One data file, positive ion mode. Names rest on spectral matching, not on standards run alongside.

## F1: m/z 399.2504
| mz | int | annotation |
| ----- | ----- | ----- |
| 199.073 | 100 | C6H16O5P+ |
| 299.162 | 36 | C12H28O6P+ |
| 101.096 | 24 | C6H13O+ |
| 83.086 | 24 | C6H11+ |
| 98.985 | 20 | H4O4P+ |
| 143.010 | 17 | C2H8O5P+ |
| 125.000 | 6 | C2H6O4P+ |
| 399.250 | 6 | C18H40O7P+ (precursor) |
| 296.294 | 4 |  |
| 243.099 | 3 | C8H20O6P+ |
| 86.097 | 2 |  |
| 225.089 | 2 | C8H18O5P+ |
Assignment: Putatively Tri(butoxyethyl)phosphate (C18H39O7P, [M+H]+): CCCCOCCOP(=O)(OCCOCCCC)OCCOCCCC. tR 10.3 min.

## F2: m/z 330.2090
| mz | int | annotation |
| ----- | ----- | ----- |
| 169.104 | 100 | C10H17S+ |
| 90.055 | 74 | C3H8NO2+ |
| 229.126 | 46 | C12H21O2S+ |
| 76.040 | 34 | C2H6NO2+ |
| 246.152 | 22 | C12H24NO2S+ loss of C5H8O |
| 312.253 | 22 |  |
| 135.117 | 20 | C10H15+ |
| 270.188 | 20 | C15H28NOS+ loss of C2H4O2 |
| 186.131 | 12 | C10H20NS+ |
| 81.070 | 11 | C6H9+ |
| 121.101 | 11 |  |
| 127.058 | 9 | C7H11S+ |
| 83.086 | 8 | C6H11+ |
| 93.070 | 8 | C7H9+ |
Assignment: C17H32NO3S+; most likely C17H31NO3S as [M+H]+. No structure assigned. (p = 0.91). tR 10.4 min.

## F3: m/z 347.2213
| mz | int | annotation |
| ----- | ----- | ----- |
| 247.133 | 100 | C15H19O3+ |
| 121.101 | 95 |  |
| 347.221 | 82 | C21H31O4+ (precursor) |
| 315.159 | 80 |  |
| 151.112 | 76 | C10H15O+ |
| 109.065 | 76 | C7H9O+ |
| 81.070 | 74 | C6H9+ |
| 93.070 | 71 | C7H9+ |
| 133.101 | 64 |  |
| 135.080 | 64 |  |
| 119.086 | 63 | C9H11+ |
| 315.196 | 63 | C20H27O3+ loss of CH4O |
| 107.086 | 61 | C8H11+ |
| 297.185 | 61 | C20H25O2+ loss of CH6O2 |
Assignment: The ion is C21H31O4+. (p = 1.00). tR 10.3 min.

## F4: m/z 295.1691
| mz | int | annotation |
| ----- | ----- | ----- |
| 277.158 | 100 | C20H21O+ loss of H2O |
| 249.164 | 38 | C19H21+ loss of CH2O2 |
| 234.140 | 13 | C18H18+• |
| 193.123 | 6 | C12H17O2+ |
| 207.117 | 6 | C16H15+ loss of C4H8O2 |
| 262.135 | 5 |  |
| 295.167 | 4 | C20H23O2+ (precursor) |
| 222.121 | 4 |  |
| 263.164 | 4 |  |
| 221.133 | 4 |  |
| 219.117 | 3 |  |
| 143.085 | 3 |  |
| 220.124 | 3 |  |
| 235.112 | 2 |  |
Assignment: The ion is C20H23O2+. (p = 1.00). tR 10.3 min.

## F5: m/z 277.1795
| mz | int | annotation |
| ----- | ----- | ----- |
| 245.153 | 100 | C16H21O2+ loss of CH4O |
| 217.159 | 68 | C15H21O+ loss of C2H4O2 |
| 161.096 | 64 | C11H13O+ |
| 121.101 | 59 |  |
| 249.164 | 51 |  |
| 203.107 | 38 | C13H15O2+ loss of C4H10O |
| 277.181 | 38 | C17H25O3+ (precursor) |
| 199.148 | 35 | C15H19+ loss of C2H6O3 |
| 119.086 | 34 | C9H11+ |
| 95.086 | 33 | C7H11+ |
| 133.101 | 31 |  |
| 147.117 | 30 | C11H15+ |
| 234.140 | 30 |  |
| 105.070 | 29 | C8H9+ |
Assignment: The ion is C17H25O3+. (p = 1.00). tR 10.3 min.

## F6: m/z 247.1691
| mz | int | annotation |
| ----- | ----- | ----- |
| 247.169 | 100 | C16H23O2+ (precursor) |
| 145.101 | 22 |  |
| 187.148 | 20 | C14H19+ loss of C2H4O2 |
| 159.117 | 16 | C12H15+ loss of C4H8O2 |
| 173.132 | 16 | C13H17+ loss of C3H6O2 |
| 201.164 | 14 | C15H21+ loss of CH2O2 |
| 124.087 | 14 |  |
| 131.086 | 13 |  |
| 105.070 | 12 | C8H9+ |
| 119.086 | 11 | C9H11+ |
| 133.101 | 11 |  |
| 187.112 | 10 | C13H15O+ loss of C3H8O |
| 229.159 | 9 | C16H21O+ loss of H2O |
| 159.081 | 9 | C11H11O+ loss of C5H12O |
Assignment: The ion is C16H23O2+. (p = 1.00). tR 10.3 min.

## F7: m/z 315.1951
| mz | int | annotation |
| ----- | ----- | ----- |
| 315.194 | 100 | C20H27O3+ (precursor) |
| 133.101 | 42 |  |
| 111.081 | 39 | C7H11O+ |
| 283.168 | 37 | C19H23O2+ loss of CH4O |
| 139.075 | 37 | C8H11O2+ |
| 121.101 | 36 |  |
| 217.159 | 33 | C15H21O+ loss of C5H6O2 |
| 157.101 | 33 | C12H13+ |
| 105.070 | 29 | C8H9+ |
| 81.070 | 29 | C6H9+ |
| 119.086 | 29 | C9H11+ |
| 95.086 | 29 | C7H11+ |
| 145.101 | 27 |  |
| 131.086 | 26 |  |
Assignment: The ion is C20H27O3+. (p = 1.00). tR 10.4 min.

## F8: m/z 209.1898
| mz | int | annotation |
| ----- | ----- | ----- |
| 209.190 | 100 | C14H25O+ (precursor) |
| 167.143 | 31 | C11H19O+ loss of C3H6 |
| 153.127 | 24 | C10H17O+ loss of C4H8 |
| 111.081 | 21 | C7H11O+ loss of C7H14 |
| 125.096 | 17 | C8H13O+ loss of C6H12 |
| 135.117 | 16 | C10H15+ loss of C4H10O |
| 95.086 | 15 | C7H11+ |
| 83.050 | 11 | C5H7O+ |
| 107.086 | 10 | C8H11+ |
| 109.101 | 9 | C8H13+ |
| 97.065 | 7 | C6H9O+ |
| 93.070 | 7 | C7H9+ |
| 149.132 | 7 | C11H17+ loss of C3H8O |
| 121.101 | 6 |  |
Assignment: The ion is C14H25O+. Likely class: Organooxygen compounds. (p = 1.00). tR 10.4 min.

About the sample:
Source given for the study: environmental samples
Instrument: Q Exactive
Study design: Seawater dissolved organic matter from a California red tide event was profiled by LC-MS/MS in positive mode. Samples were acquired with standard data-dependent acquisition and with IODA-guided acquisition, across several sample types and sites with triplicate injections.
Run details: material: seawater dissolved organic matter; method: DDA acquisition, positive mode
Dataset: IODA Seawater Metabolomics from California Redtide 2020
